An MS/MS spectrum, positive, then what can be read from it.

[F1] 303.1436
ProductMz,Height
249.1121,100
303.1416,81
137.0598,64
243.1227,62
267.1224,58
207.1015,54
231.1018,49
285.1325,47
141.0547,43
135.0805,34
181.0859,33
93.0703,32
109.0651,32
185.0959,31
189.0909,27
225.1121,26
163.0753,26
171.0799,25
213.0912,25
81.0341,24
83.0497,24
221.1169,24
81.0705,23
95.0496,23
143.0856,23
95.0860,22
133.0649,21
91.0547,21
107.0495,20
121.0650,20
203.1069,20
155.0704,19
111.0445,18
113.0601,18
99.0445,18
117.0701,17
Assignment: Unknown. It comes off at 3.1 min.

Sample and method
Source given for the study: Lingulodinium
MS platform: Q Exactive
Study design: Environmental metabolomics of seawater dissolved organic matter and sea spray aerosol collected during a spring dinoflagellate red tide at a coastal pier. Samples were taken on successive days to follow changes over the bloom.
Material: sea spray aerosol (PPL extracted)
Setting: coastal pier, red tide bloom
Method: positive mode
Data set: Environmental Metabolomics from Red Tide, Spring 2020 at Scripps Pier (San Diego, Southern California), TOM + SSA
MassIVE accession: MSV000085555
